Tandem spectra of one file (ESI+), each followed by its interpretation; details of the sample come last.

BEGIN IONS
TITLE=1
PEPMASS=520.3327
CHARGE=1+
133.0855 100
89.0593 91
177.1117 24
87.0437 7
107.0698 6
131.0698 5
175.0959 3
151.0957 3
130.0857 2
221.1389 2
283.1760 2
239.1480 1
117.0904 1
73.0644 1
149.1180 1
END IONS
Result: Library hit: undecaethylene glycol; C22H46O12; [M+NH4]+; OCCOCCOCCOCCOCCOCCOCCOCCOCCOCCOCCO. Class: Organic oxygen compounds > Organooxygen compounds. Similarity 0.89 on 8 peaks. RT 3.8 min.
Peak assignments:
  m/z 73.0644 C4H9O+
  m/z 87.0437 C4H7O2+
  m/z 89.0593 C4H9O2+ (*CCOCCO)
  m/z 131.0698 C6H11O3+
  m/z 133.0855 C6H13O3+ (*CCOCCOCCO)
  m/z 175.0959 C8H15O4+
  m/z 177.1117 C8H17O4+ (*CCOCCOCCOCCO)

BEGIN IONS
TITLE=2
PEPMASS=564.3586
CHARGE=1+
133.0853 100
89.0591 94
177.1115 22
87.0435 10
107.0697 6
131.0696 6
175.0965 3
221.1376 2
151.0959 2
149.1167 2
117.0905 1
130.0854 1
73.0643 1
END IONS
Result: [M+NH4]+ of C24H50O13. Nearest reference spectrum dodecaethylene glycol, O(CCOCCOCCOCCOCCOCCO)CCOCCOCCOCCOCCOCCO; the fit is partial, so an isomer is as likely. Class: Organic oxygen compounds > Organooxygen compounds. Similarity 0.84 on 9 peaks. RT 4.0 min.
Peak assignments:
  m/z 73.0643 C4H9O+
  m/z 87.0435 C4H7O2+
  m/z 89.0591 C4H9O2+
  m/z 117.0905 C6H13O2+
  m/z 131.0696 C6H11O3+
  m/z 133.0853 C6H13O3+
  m/z 175.0965 C8H15O4+
  m/z 177.1115 C8H17O4+
  m/z 221.1376 C10H21O5+

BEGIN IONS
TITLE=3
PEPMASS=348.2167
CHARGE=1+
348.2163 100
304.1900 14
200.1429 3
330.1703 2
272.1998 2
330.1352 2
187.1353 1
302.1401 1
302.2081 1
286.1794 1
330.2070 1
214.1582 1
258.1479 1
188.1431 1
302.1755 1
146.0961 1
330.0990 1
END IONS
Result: Ion C20H30NO4+, likely [M+H]+ of C20H29NO4; structure open. Confidence 0.83. RT 4.1 min.
Peak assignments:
  m/z 188.1431 C13H18N+
  m/z 200.1429 C14H18N+
  m/z 214.1582 C15H20N+
  m/z 258.1479 C16H20NO2+ (loss of C4H10O2)
  m/z 272.1998 C18H26NO+ (loss of C2H4O3)
  m/z 286.1794 C18H24NO2+ (loss of C2H6O2)
  m/z 304.1900 C18H26NO3+ (loss of C2H4O)
  m/z 348.2163 precursor

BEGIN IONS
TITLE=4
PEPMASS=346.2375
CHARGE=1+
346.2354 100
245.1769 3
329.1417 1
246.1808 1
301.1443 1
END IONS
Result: Composition C21H32NO3+; not identified further. Confidence 0.92. RT 4.2 min.
Peak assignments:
  m/z 245.1769 C16H23NO+•
  m/z 346.2354 precursor
Possible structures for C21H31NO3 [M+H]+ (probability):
  CC(=CCO)c1cc2c(cc1C)N(C(=O)OC(C)(C)C)CCC2(C)C 0.08
  CCCCC=Cc1cccc2c1OC(CC)CN2C(=O)OCC(C)C 0.05
  CC(C)(C)OC(=O)N1CCC(C)(C)c2cc(C3(C)CC3CO)ccc21 0.05
  other 0.82

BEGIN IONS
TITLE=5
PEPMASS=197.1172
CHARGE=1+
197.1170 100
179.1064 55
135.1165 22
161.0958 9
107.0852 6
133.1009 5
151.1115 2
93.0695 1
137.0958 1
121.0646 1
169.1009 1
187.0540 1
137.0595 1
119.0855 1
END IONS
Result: [M+H]+, C11H16O3, CC1(C)CC(O)CC2(C)OC(=O)C=C12, Loliolide [level 2]. Belongs to Organoheterocyclic compounds / Benzofurans. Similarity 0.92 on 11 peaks. RT 4.3 min.
Peak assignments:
  m/z 93.0695 C7H9+
  m/z 107.0852 C8H11+ (loss of C3H6O3)
  m/z 119.0855 C9H11+ (loss of C2H6O3)
  m/z 121.0646 C8H9O+ (loss of C3H8O2)
  m/z 133.1009 C10H13+ (loss of CH2O2 + H2O)
  m/z 135.1165 C10H15+ (loss of CH2O3)
  m/z 137.0595 C8H9O2+ (loss of C3H8O)
  m/z 137.0958 C9H13O+ (loss of C2H4O2)
  m/z 151.1115 C10H15O+ (loss of CH2O2)
  m/z 161.0958 C11H13O+ (loss of 2 H2O)
  m/z 179.1064 C11H15O2+ (loss of H2O)
  m/z 197.1170 precursor

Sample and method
Source given for the study: environmental samples
Mass spectrometer: LTQ Orbitrap Elite
This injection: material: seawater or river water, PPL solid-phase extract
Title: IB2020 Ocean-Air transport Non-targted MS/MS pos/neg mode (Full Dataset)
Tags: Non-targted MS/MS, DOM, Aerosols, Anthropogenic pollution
